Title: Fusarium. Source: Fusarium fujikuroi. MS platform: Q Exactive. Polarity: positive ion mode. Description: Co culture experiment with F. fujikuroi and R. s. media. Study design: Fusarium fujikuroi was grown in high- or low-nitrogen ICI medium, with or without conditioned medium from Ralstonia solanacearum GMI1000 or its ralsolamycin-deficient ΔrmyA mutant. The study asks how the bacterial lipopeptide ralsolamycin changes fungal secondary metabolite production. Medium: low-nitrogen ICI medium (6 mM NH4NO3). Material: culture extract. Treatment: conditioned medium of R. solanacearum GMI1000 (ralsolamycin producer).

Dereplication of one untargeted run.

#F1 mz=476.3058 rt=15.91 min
57.0711:1005
59.0503:857
71.0865:940 (C5H11+)
74.0973:574
83.0864:951 (C6H11+)
85.1021:485 (C6H13+)
87.0449:1438 (C4H7O2+)
89.0606:9999 (C4H9O2+)
90.0638:462
95.0861:622 (C7H11+)
100.1129:7773
101.0604:1312 (C5H9O2+)
105.0706:4697 (C8H9+)
119.0862:1295 (C9H11+)
121.0651:565
133.0865:5239 (C6H13O3+)
177.1120:1216 (C8H17O4+)
257.1537:2700 (C17H21O2+)
261.1116:506 (C15H17O4+)
307.1089:828
313.2153:562
355.2618:515
363.1718:757
373.2376:1676
374.2407:559
376.2594:4636
377.2635:1306
459.3226:541
Result: Ion formula C20H46NO11+; adduct and structure open.

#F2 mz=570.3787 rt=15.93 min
57.0710:1366 (C4H9+)
59.0502:712 (C3H7O+)
71.0865:1876 (C5H11+)
73.0660:380
83.0865:558 (C6H11+)
85.1020:1047 (C6H13+)
86.0610:913
87.0450:918 (C4H7O2+)
89.0606:2434
95.0863:460 (C7H11+)
100.1129:3183
105.0705:9999 (C8H9+)
106.0740:790
119.0862:398
133.0864:854
135.0810:395
317.2266:1272 (C24H29+)
335.2371:6191 (C24H31O+)
336.2405:1673
353.2476:7646 (C24H33O2+)
354.2509:2315
395.2591:385
413.2667:596
457.3099:3696 (C32H41O2+)
458.3134:1362
475.3204:1987 (C32H43O3+)
476.3258:715
517.3307:552 (C34H45O4+)
Result: Ion formula C34H52NO6+; adduct and structure open. Class: Steroids and steroid derivatives.

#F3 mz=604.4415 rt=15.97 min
57.0345:1039 (C3H5O+)
57.0710:2298 (C4H9+)
59.0503:4016 (C3H7O+)
69.0709:1025 (C5H9+)
71.0866:3811 (C5H11+)
73.0294:1302 (C3H5O2+)
73.0660:1473 (C4H9O+)
81.0707:980 (C6H9+)
83.0864:1442 (C6H11+)
85.1020:2209 (C6H13+)
87.0449:3820 (C4H7O2+)
89.0606:9999
95.0865:1708 (C7H11+)
99.0812:766 (C6H11O+)
100.1127:1860
101.0609:658 (C5H9O2+)
109.1016:1034 (C8H13+)
115.0758:1189 (C6H11O2+)
117.0915:1391 (C6H13O2+)
121.0651:1803
133.0864:5375
135.1172:769 (C10H15+)
165.0911:2262 (C10H13O2+)
177.1120:888
209.1175:878 (C12H17O3+)
261.2213:2783 (C18H29O+)
305.2478:2654 (C20H33O2+)
306.2522:604
Result: Likely formula C32H58O9 ([M+NH4]+, ion C32H62NO9+).
Ranked candidates for C32H58O9 [M+NH4]+: 17% CCCCCCCCCCc1ccc(OCCOCCOCCOCCOCCOCCOCCOCCO)cc1 (in silico); 83% not listed

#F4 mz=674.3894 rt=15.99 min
57.0711:381
59.0503:524
71.0864:236
83.0499:273
87.0449:1260 (C4H7O2+)
89.0607:526
100.1131:417
105.0706:251
107.0497:1836 (C7H7O+)
119.0861:385
149.0600:3383 (C9H9O2+)
150.0632:298
163.1118:1914 (C11H15O+)
164.1156:310
205.1228:1871 (C13H17O2+)
217.0704:423 (C9H13O6+)
219.1746:2663 (C15H23O+)
220.1784:390
295.1179:767 (C15H19O6+)
323.1128:9999 (C16H19O7+)
324.1162:1758
379.1750:1164 (C20H27O7+)
380.1772:273
443.1701:3459 (C24H27O8+)
444.1742:1002
471.1653:3420
472.1688:757
527.2247:260
Result: Likely formula C37H52O10 ([M+NH4]+, ion C37H56NO10+).

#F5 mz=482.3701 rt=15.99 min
57.0710:997 (C4H9+)
59.0502:579 (C3H7O+)
69.0709:246
71.0866:1692 (C5H11+)
73.0294:340
73.0658:270
83.0864:304
85.1020:1334 (C6H13+)
87.0449:9999 (C4H7O2+)
88.0481:539
89.0606:2114 (C4H9O2+)
90.0922:2096
100.1128:543
101.0605:192
105.0705:198
109.1017:216
115.0760:349
117.0916:217
119.0858:188
121.0654:311
131.0709:192
133.0864:870 (C6H13O3+)
177.1125:266
247.2055:183
340.2916:185
357.2772:188
411.3263:460
441.2978:350
Result: Ion formula C24H52NO8+; adduct and structure open.

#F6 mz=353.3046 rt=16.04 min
55.0554:1794
57.0711:2391 (C4H9+)
67.0553:3344 (C5H7+)
69.0710:5346 (C5H9+)
71.0867:1936 (C5H11+)
73.0658:9999 (C4H9O+)
81.0708:5507 (C6H9+)
83.0865:5429 (C6H11+)
93.0706:1401 (C7H9+)
95.0864:6035 (C7H11+)
97.0655:1202 (C6H9O+)
97.1021:5195 (C7H13+)
105.0701:1605 (C8H9+)
107.0862:1743 (C8H11+)
109.1018:4541 (C8H13+)
111.1174:2247 (C8H15+)
119.0859:1518 (C9H11+)
121.1018:2441 (C9H13+)
123.1175:2268 (C9H15+)
133.1017:2059 (C10H13+)
135.1172:2024 (C10H15+)
147.1171:1423 (C11H15+)
149.1332:1454 (C11H17+)
161.1327:1983 (C12H17+)
216.0659:4245
245.2263:2788
263.2377:1634 (C18H31O+)
308.9001:5000
Result: Ion formula C22H41O3+; adduct and structure open. Class: Fatty Acyls.

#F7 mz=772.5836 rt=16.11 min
57.0710:5585 (C4H9+)
59.0503:1765 (C3H7O+)
67.0552:2959 (C5H7+)
69.0709:3405 (C5H9+)
71.0865:6957 (C5H11+)
73.0657:1346 (C4H9O+)
81.0707:4875 (C6H9+)
83.0863:4445 (C6H11+)
85.1020:5019 (C6H13+)
87.0449:2352 (C4H7O2+)
89.0606:6357
93.0707:1723 (C7H9+)
95.0863:6738 (C7H11+)
97.1019:4477 (C7H13+)
100.1129:2025 (C6H14N+)
107.0862:1477 (C8H11+)
109.1017:4004 (C8H13+)
111.1174:1968 (C8H15+)
121.1015:1590 (C9H13+)
123.1171:2112 (C9H15+)
133.0866:1534
135.1173:1864 (C10H15+)
164.0082:1600
184.0735:3798 (C5H15NO4P+)
309.2793:2766 (C20H37O2+)
311.2952:1401 (C20H39O2+)
631.5659:9999 (C41H75O4+)
632.5708:4262
Result: Ion formula C43H83NO8P+; adduct and structure open.

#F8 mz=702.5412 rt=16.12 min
57.0345:1340 (C3H5O+)
57.0709:3681 (C4H9+)
59.0503:2298 (C3H7O+)
67.0552:2527 (C5H7+)
69.0709:3672 (C5H9+)
71.0865:4470 (C5H11+)
81.0707:4065 (C6H9+)
83.0863:3999 (C6H11+)
85.1020:2881 (C6H13+)
87.0448:1437 (C4H7O2+)
89.0606:4079
93.0706:1255 (C7H9+)
95.0862:4384 (C7H11+)
97.1019:3330 (C7H13+)
107.0861:1081 (C8H11+)
109.1018:2541 (C8H13+)
111.1172:1466 (C8H15+)
117.0916:1184 (C6H13O2+)
121.1017:2044 (C9H13+)
123.1175:1067 (C9H15+)
133.0864:1366
135.1175:1450 (C10H15+)
266.2829:1290
313.2733:7060 (C19H37O3+)
339.2894:9999 (C21H39O3+)
340.2927:2401
364.2624:1676 (C18H39NO4P+)
390.2743:1053
Result: Ion formula C39H77NO7P+; adduct and structure open.
